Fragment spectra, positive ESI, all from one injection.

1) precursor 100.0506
55.0547(6),55.0651(5),56.0135(8) C2H2NO+ (CH4N2 lost),57.0341(6),57.0453(29) C2H5N2+ (HNCO lost),57.0704(7),58.0530(22),59.0609(8),71.0496(11),72.0448(54),73.0400(100) C2H5N2O+ (HCN lost),79.0546(13),81.0701(27),83.0244(6) C3H3N2O+ (NH3 lost),83.0492(7),98.0711(12),100.0506(75) C3H6N3O+ (precursor)
Result: C3H6N3O+; most likely C3H5N3O as [M+H]+. No structure assigned. Elutes at 28 s.

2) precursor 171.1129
70.0655(35) C4H8N+,72.0811(6) C4H10N+ (C4H5NO2 lost),84.0811(7) C5H10N+ (C3H5NO2 lost),86.0965(6) C5H12N+ (C3H3NO2 lost),98.0602(29) C5H8NO+ (C3H7NO lost),100.0758(5) C5H10NO+ (C3H5NO lost),100.1123(24) C6H14N+ (C2HNO2 lost),111.0805(9) C7H11O+ (CH4N2O lost),112.0758(10) C6H10NO+ (C2H5NO lost),115.0869(100) C5H11N2O+ (C3H4O lost),125.0971(5),125.1074(6) C7H13N2+ (CH2O2 lost),126.0553(8) C6H8NO2+ (C2H7N lost),126.0916(14) C7H12NO+ (CH3NO lost),129.1023(7) C6H13N2O+ (C2H2O lost),130.9666(8),140.0709(5) C7H10NO2+ (CH5N lost),143.1184(14) C7H15N2O+ (CO lost),148.9766(5),153.1026(13) C8H13N2O+ (H2O lost),154.0863(24) C8H12NO2+ (NH3 lost),171.1127(23) C8H15N2O2+ (precursor)
Result: The ion is C8H15N2O2+. Elutes at 35 s.

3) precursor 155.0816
55.0184(4),56.0500(6) C3H6N+ (C4H5NO2 lost),67.0544(4),70.0655(40) C4H8N+ (C3H3NO2 lost),81.0337(7) C5H5O+ (C2H6N2O lost),82.0653(18) C5H8N+ (C2H3NO2 lost),84.0808(6) C5H10N+ (C2HNO2 lost),96.0447(7) C5H6NO+ (C2H5NO lost),98.0600(7) C5H8NO+ (C2H3NO lost),99.0920(5) C5H11N2+ (C2O2 lost),109.0762(100) C6H9N2+ (CH2O2 lost),110.0603(92) C6H8NO+ (CH3NO lost),110.0795(12),113.0713(14) C5H9N2O+ (C2H2O lost),114.0553(22) C5H8NO2+ (C2H3N lost),124.0392(4),127.0869(64) C6H11N2O+ (CO lost),137.0707(4) C7H9N2O+ (H2O lost),137.1078(5),138.0553(22) C7H8NO2+ (NH3 lost),138.0918(7),155.0815(24) C7H11N2O2+ (precursor)
Result: The ion is C7H11N2O2+. Elutes at 35 s.

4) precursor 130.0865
56.0500(13) C3H6N+ (C3H6O2 lost),59.0497(9) C3H7O+ (C3H5NO lost),70.0656(34) C4H8N+ (C2H4O2 lost),71.0495(58) C4H7O+ (C2H5NO lost),71.9295(9),72.0812(34) C4H10N+ (C2H2O2 lost),78.9972(10),84.0809(31) C5H10N+ (CH2O2 lost),85.0650(12) C5H9O+ (CH3NO lost),88.0758(15) C4H10NO+ (C2H2O lost),88.9528(18),89.9399(18),95.0490(7) C6H7O+ (H2O + NH3 lost),97.0079(14),98.0604(30) C5H8NO+ (CH4O lost),99.0444(23) C5H7O2+ (CH5N lost),107.9507(10),112.0760(16) C6H10NO+ (H2O lost),112.1121(6),113.0599(54) C6H9O2+ (NH3 lost),113.9638(8),130.0866(100) C6H12NO2+ (precursor)
Result: C6H12NO2+; most likely C6H11NO2 as [M+H]+. No structure assigned. Elutes at 36 s.

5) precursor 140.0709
70.0655(16) C4H8N+ (C3H2O2 lost),82.0654(4),84.0810(3),85.0762(6),98.0602(100) C5H8NO+ (C2H2O lost),99.0441(4),99.0919(18),101.9562(2),111.9688(2),112.0759(9) C6H10NO+ (CO lost),122.0604(4),140.0711(19) C7H10NO2+ (precursor)
Result: The ion is C7H10NO2+. Elutes at 36 s.

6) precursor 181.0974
70.0654(30) C4H8N+,80.0495(3) C5H6N+,94.0288(8) C5H4NO+ (C4H9NO lost),96.0445(3) C5H6NO+ (C4H7NO lost),105.0335(4) C7H5O+ (C2H8N2O lost),110.0603(5) C6H8NO+ (C3H5NO lost),111.9683(4),112.0873(4),122.0605(5) C7H8NO+ (C2H5NO lost),135.0919(6) C8H11N2+ (CH2O2 lost),136.0758(14) C8H10NO+ (CH3NO lost),137.0709(4) C7H9N2O+ (C2H4O lost),139.0869(3) C7H11N2O+ (C2H2O lost),148.0760(4),149.1074(7),151.0505(5) C7H7N2O2+ (C2H6 lost),153.1026(38) C8H13N2O+ (CO lost),163.0869(14) C9H11N2O+ (H2O lost),163.1231(18),164.0703(8) C9H10NO2+ (NH3 lost),164.1074(4),181.0974(100) C9H13N2O2+ (precursor)
Result: The ion is C9H13N2O2+. Elutes at 36 s.

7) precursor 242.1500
70.0655(100) C4H8N+,72.0811(11) C4H10N+,84.0445(5) C4H6NO+,84.0808(7) C5H10N+,86.0602(27) C4H8NO+,86.0965(17) C5H12N+,98.0602(9) C5H8NO+,100.0759(7) C5H10NO+,112.0759(25) C6H10NO+,115.0866(9) C5H11N2O+,127.0869(6) C6H11N2O+,129.1025(32) C6H13N2O+,140.0710(22) C7H10NO2+,143.0815(8) C6H11N2O2+ (C5H9NO lost),143.1181(5) C7H15N2O+ (C4H5NO2 lost),145.1340(13) C7H17N2O+ (C4H3NO2 lost),183.1495(50) C10H19N2O+ (CHNO2 lost),197.0926(25) C9H13N2O3+ (C2H7N lost),197.1651(5),211.1443(8),225.1602(22),242.1503(6) C11H20N3O3+ (precursor)
Result: Best ion formula, uncertain: C11H20N3O3+. Elutes at 36 s.

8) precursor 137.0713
70.0655(46) C4H8N+ (C3HNO lost),80.0497(23) C5H6N+ (C2H3NO lost),81.0335(22) C5H5O+ (C2H4N2 lost),82.0652(32) C5H8N+ (C2HNO lost),83.0603(17) C4H7N2+ (C3H2O lost),84.0555(12),85.0764(29),94.0650(59) C6H8N+ (HNCO lost),96.0445(83) C5H6NO+ (C2H3N lost),97.0639(16),97.0759(30),98.0600(100) C5H8NO+ (C2HN lost),109.0523(22) C6H7NO+•,110.0602(25) C6H8NO+ (HCN lost),111.0918(25),120.0440(24) C7H6NO+ (NH3 lost),122.0598(15)
Result: Best ion formula, uncertain: C7H9N2O+. Elutes at 37 s.

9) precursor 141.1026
55.0547(3),56.9427(8),70.0655(7) C4H8N+ (C3H5NO lost),72.0812(3),72.9376(4),82.0653(21) C5H8N+ (C2H5NO lost),85.0762(10) C4H9N2+ (C3H4O lost),96.0809(3),97.9689(5),98.0601(16) C5H8NO+ (C2H5N lost),99.0918(100) C5H11N2+ (C2H2O lost),100.0758(7) C5H10NO+ (C2H3N lost),112.0757(2),113.9639(28),114.0923(4) C6H12NO+ (HCN lost),123.0812(2),124.0759(8) C7H10NO+ (NH3 lost),141.1024(9) C7H13N2O+ (precursor)
Result: The ion is C7H13N2O+. Elutes at 37 s.

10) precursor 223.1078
70.0656(12) C4H8N+,84.0809(3),86.0602(2),109.0761(4) C6H9N2+,110.0965(5) C7H12N+,113.0709(3),120.0810(100) C8H10N+,121.0846(7),123.0919(6) C7H11N2+,127.0869(5) C6H11N2O+ (C5H4O2 lost),139.0868(3),155.0816(2),177.1025(10) C10H13N2O+ (CH2O2 lost),178.0862(2),179.0818(2),205.0972(3),205.1343(4),223.1081(4) C11H15N2O3+ (precursor)
Result: The ion is C11H15N2O3+. Likely class: Carboxylic acids and derivatives. Elutes at 38 s.

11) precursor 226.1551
70.0655(84) C4H8N+,72.0810(13) C4H10N+,84.0447(20) C4H6NO+,84.0808(10) C5H10N+,86.0601(16) C4H8NO+,86.0967(28) C5H12N+,98.0602(18) C5H8NO+,112.0759(25) C6H10NO+,113.0712(29) C5H9N2O+,115.0868(11) C5H11N2O+,116.0709(41) C5H10NO2+,124.0760(14) C7H10NO+,127.0869(43) C6H11N2O+ (C5H9NO lost),140.0709(13) C7H10NO2+ (C4H10N2 lost),141.1027(15) C7H13N2O+ (C4H7NO lost),152.0710(10) C8H10NO2+ (C3H10N2 lost),153.0664(12) C7H9N2O2+ (C4H11N lost),181.0971(33) C9H13N2O2+ (C2H7N lost),181.1336(17) C10H17N2O+ (CH3NO lost),209.0922(17),209.1289(9) C11H17N2O2+ (NH3 lost),226.1553(100) C11H20N3O2+ (precursor)
Result: The ion is C11H20N3O2+. Elutes at 38 s.

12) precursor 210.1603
70.0655(30) C4H8N+,84.0446(12) C4H6NO+,84.0810(9) C5H10N+,98.0602(7) C5H8NO+,99.0918(20) C5H11N2+,105.0337(9) C7H5O+,111.0919(4) C6H11N2+ (C5H9NO lost),139.0870(5) C7H11N2O+ (C4H9N lost),141.1031(4) C7H13N2O+ (C4H7N lost),149.0601(17),151.0872(7) C8H11N2O+ (C3H9N lost),151.1235(5) C9H15N2+ (C2H5NO lost),165.1025(20) C9H13N2O+ (C2H7N lost),165.1390(5) C10H17N2+ (CH3NO lost),166.0863(5),179.0820(7),179.1187(8) C10H15N2O+ (CH5N lost),182.1289(4) C9H16N3O+ (C2H4 lost),182.1660(4) C10H20N3+ (CO lost),193.0978(12),193.1336(18) C11H17N2O+ (NH3 lost),210.1606(100) C11H20N3O+ (precursor)
Result: The ion is C11H20N3O+. Elutes at 39 s.

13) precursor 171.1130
70.0656(12) C4H8N+,72.0811(55) C4H10N+ (C4H5NO2 lost),84.0445(6) C4H6NO+ (C4H9NO lost),84.0809(15) C5H10N+ (C3H5NO2 lost),86.0965(4) C5H12N+ (C3H3NO2 lost),100.0394(4),100.1123(6) C6H14N+ (C2HNO2 lost),111.0807(10) C7H11O+ (CH4N2O lost),112.0758(21) C6H10NO+ (C2H5NO lost),115.0873(3),124.0762(14) C7H10NO+ (CH5NO lost),125.0965(7),126.0915(13) C7H12NO+ (CH3NO lost),128.0709(4),129.1025(100) C6H13N2O+ (C2H2O lost),130.1060(4),138.1022(5),140.0713(5) C7H10NO2+ (CH5N lost),152.0711(6),153.1024(8) C8H13N2O+ (H2O lost),154.0866(22) C8H12NO2+ (NH3 lost),171.1127(15) C8H15N2O2+ (precursor)
Result: The ion is C8H15N2O2+. Elutes at 40 s.

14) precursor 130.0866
56.0500(7) C3H6N+ (C3H6O2 lost),64.9313(4),68.0502(4),70.0655(33) C4H8N+ (C2H4O2 lost),70.9798(4),71.0494(60) C4H7O+ (C2H5NO lost),84.0811(10) C5H10N+ (CH2O2 lost),98.0602(100) C5H8NO+ (CH4O lost),99.0439(6) C5H7O2+ (CH5N lost),112.0761(4) C6H10NO+ (H2O lost),113.0605(4) C6H9O2+ (NH3 lost),130.0867(36) C6H12NO2+ (precursor)
Result: C6H12NO2+; most likely C6H11NO2 as [M+H]+. No structure assigned. Elutes at 41 s.

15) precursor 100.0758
56.0580(3),56.9653(4),58.0656(8) C3H8N+ (C2H2O lost),60.0449(100) C2H6NO+ (C3H4 lost),60.0812(7),68.9964(2),72.0811(2),74.0967(30),79.0182(3),84.0447(3),84.9600(2)
Result: The ion is C5H10NO+. Elutes at 41 s.

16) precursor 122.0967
79.0544(3),105.0701(100) C8H9+ (NH3 lost),106.0734(13),122.0966(7) C8H12N+ (precursor)
Result: The ion is C8H12N+. Likely class: Benzene and substituted derivatives. Elutes at 41 s.

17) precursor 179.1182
105.0339(6) C7H5O+ (C3H10N2 lost),120.0811(100) C8H10N+ (C2H5NO lost),121.0844(4),134.0966(4) C9H12N+ (CH3NO lost),151.0867(2),161.0711(6),161.1074(2),162.0914(10) C10H12NO+ (NH3 lost),163.1234(4),179.1176(24) C10H15N2O+ (precursor)
Result: The ion is C10H15N2O+. Possibly formed in the source. Elutes at 43 s.

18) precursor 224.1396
70.0656(100) C4H8N+,72.0811(19) C4H10N+,84.0444(25) C4H6NO+,84.0810(11) C5H10N+,86.0966(13) C5H12N+,98.0601(10) C5H8NO+,109.0763(11) C6H9N2+,110.0602(13) C6H8NO+,112.0760(24) C6H10NO+,113.0712(10) C5H9N2O+,116.0709(64) C5H10NO2+,124.0760(14) C7H10NO+,126.0552(8) C6H8NO2+ (C5H10N2 lost),127.0871(54) C6H11N2O+ (C5H7NO lost),138.0553(21) C7H8NO2+ (C4H10N2 lost),139.0505(10) C6H7N2O2+ (C5H11N lost),140.0713(11) C7H10NO2+ (C4H8N2 lost),164.0710(11) C9H10NO2+ (C2H8N2 lost),181.0977(31) C9H13N2O2+ (C2H5N lost),207.1129(8) C11H15N2O2+ (NH3 lost),208.1084(19) C10H14N3O2+ (CH4 lost),209.0930(8)
Result: The ion is C11H18N3O2+. Elutes at 44 s.

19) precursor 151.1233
58.0655(1) C3H8N+ (C6H7N lost),59.0736(1),82.0657(1) C5H8N+ (C4H7N lost),84.0809(4) C5H10N+ (C4H5N lost),91.0545(1) C7H7+ (C2H8N2 lost),95.0493(1),108.0806(1) C7H10N+ (C2H5N lost),109.0758(1) C6H9N2+ (C3H6 lost),110.0602(3),110.0844(1),111.0801(1),122.0241(1),124.0761(2),129.0208(1),134.0967(2) C9H12N+ (NH3 lost),135.0813(1),136.0762(1),138.0789(1),151.1233(100) C9H15N2+ (precursor)
Result: The ion is C9H15N2+. Elutes at 45 s.

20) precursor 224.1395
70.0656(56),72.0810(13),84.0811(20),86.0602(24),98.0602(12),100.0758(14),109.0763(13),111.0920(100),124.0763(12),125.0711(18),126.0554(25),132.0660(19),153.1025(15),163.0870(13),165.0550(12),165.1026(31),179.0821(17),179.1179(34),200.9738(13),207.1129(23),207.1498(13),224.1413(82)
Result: Unknown. Elutes at 45 s.

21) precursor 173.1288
70.0655(10) C4H8N+,71.0494(7) C4H7O+,72.0811(26) C4H10N+,76.0397(44) C2H6NO2+ (C6H11N lost),81.0701(19) C6H9+ (C2H8N2O2 lost),85.0651(6) C5H9O+ (C3H8N2O lost),97.0649(6) C6H9O+ (C2H8N2O lost),98.0603(8) C5H8NO+ (C3H9NO lost),98.0965(12) C6H12N+ (C2H5NO2 lost),100.0758(6) C5H10NO+ (C3H7NO lost),114.0553(8) C5H8NO2+ (C3H9N lost),114.0916(41) C6H12NO+ (C2H5NO lost),126.0917(5) C7H12NO+ (CH5NO lost),127.0755(7) C7H11O2+ (CH6N2 lost),127.1233(7) C7H15N2+ (CH2O2 lost),128.1073(12) C7H14NO+ (CH3NO lost),140.0711(8),142.0868(23) C7H12NO2+ (CH5N lost),154.0868(10),156.1019(15) C8H14NO2+ (NH3 lost),156.1383(7),173.1289(100) C8H17N2O2+ (precursor)
Result: The ion is C8H17N2O2+. Elutes at 45 s.

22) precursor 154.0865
67.0546(9) C5H7+ (C3H5NO2 lost),70.0655(17) C4H8N+ (C4H4O2 lost),84.0447(8) C4H6NO+ (C4H6O lost),84.0810(100) C5H10N+ (C3H2O2 lost),85.0845(12),93.0700(10) C7H9+ (CH3NO2 lost),94.0653(8) C6H8N+ (C2H4O2 lost),96.0446(21) C5H6NO+ (C3H6O lost),108.0445(17) C6H6NO+ (C2H6O lost),108.0810(17) C7H10N+ (CH2O2 lost),109.0653(10) C7H9O+ (CH3NO lost),110.0603(19) C6H8NO+ (C2H4O lost),111.0552(10),112.0757(9) C6H10NO+ (C2H2O lost),113.0713(12),126.0917(22) C7H12NO+ (CO lost),127.1483(7),136.0761(28) C8H10NO+ (H2O lost),137.0598(9) C8H9O2+ (NH3 lost),138.0554(17) C7H8NO2+ (CH4 lost),138.0789(11),154.0868(82) C8H12NO2+ (precursor)
Result: The ion is C8H12NO2+. Elutes at 46 s.

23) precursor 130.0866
55.0548(12) C4H7+ (C2H5NO2 lost),56.0501(2),67.0420(7),67.0546(2),70.0655(100) C4H8N+ (C2H4O2 lost),71.0495(12) C4H7O+ (C2H5NO lost),78.9976(2),84.0448(2),84.0811(4),85.0650(46) C5H9O+ (CH3NO lost),88.0759(4),88.9527(4),97.0078(3),98.0602(56) C5H8NO+ (CH4O lost),112.0760(4),112.1126(3),113.0297(7),113.0600(2),130.0867(18) C6H12NO2+ (precursor)
Result: The ion is C6H12NO2+. Elutes at 46 s.

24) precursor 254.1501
70.0655(50) C4H8N+,84.0807(7) C5H10N+,86.0601(5) C4H8NO+,96.0809(4),98.0600(5) C5H8NO+,100.0757(3),112.0400(4),112.0759(100) C6H10NO+,113.0788(4),115.0875(4),124.0760(4) C7H10NO+,127.0863(4),138.0554(4) C7H8NO2+,140.0710(53) C7H10NO2+,194.1292(5) C10H16N3O+ (C2H4O2 lost),195.1131(22) C10H15N2O2+ (C2H5NO lost),209.0922(5) C10H13N2O3+ (C2H7N lost),209.1293(10) C11H17N2O2+ (CH3NO lost),224.1401(7) C11H18N3O2+ (CH2O lost),226.1542(4),236.1405(5) C12H18N3O2+ (H2O lost),254.1504(18) C12H20N3O3+ (precursor)
Result: C12H20N3O3+; most likely C12H19N3O3 as [M+H]+. No structure assigned. Elutes at 47 s.
Chance of each structure for C12H19N3O3 [M+H]+: 49% CC(=O)N1CCCC1C(=O)N1CCCC1C(N)=O | 3% CC=C(NC(=O)C1CCCN1C(C)=O)C(=O)NC | 48% other

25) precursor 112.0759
55.0548(72) C4H7+ (C2H3NO lost),57.0341(25) C3H5O+ (C3H5N lost),58.0293(64) C2H4NO+ (C4H6 lost),58.0657(100) C3H8N+ (C3H2O lost),67.0545(9) C5H7+ (CH3NO lost),68.0499(24) C4H6N+ (C2H4O lost),68.0580(6),69.0450(7),69.0703(12) C5H9+ (HNCO lost),70.0655(55) C4H8N+ (C2H2O lost),72.0811(29),72.9375(65),79.0544(6),83.0494(11) C5H7O+ (CH3N lost),83.0857(13),86.0602(18) C4H8NO+ (C2H2 lost),90.9477(9),95.0687(10),96.0446(21) C5H6NO+ (CH4 lost),96.0809(39),97.0649(17),99.9807(5)
Result: The ion is C6H10NO+. Elutes at 47 s.

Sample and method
Source: Homo sapiens
Acquired on: Q Exactive
Run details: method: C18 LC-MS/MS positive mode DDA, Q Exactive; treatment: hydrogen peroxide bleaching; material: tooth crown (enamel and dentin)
Dataset: phase 3 300 human teeth samples
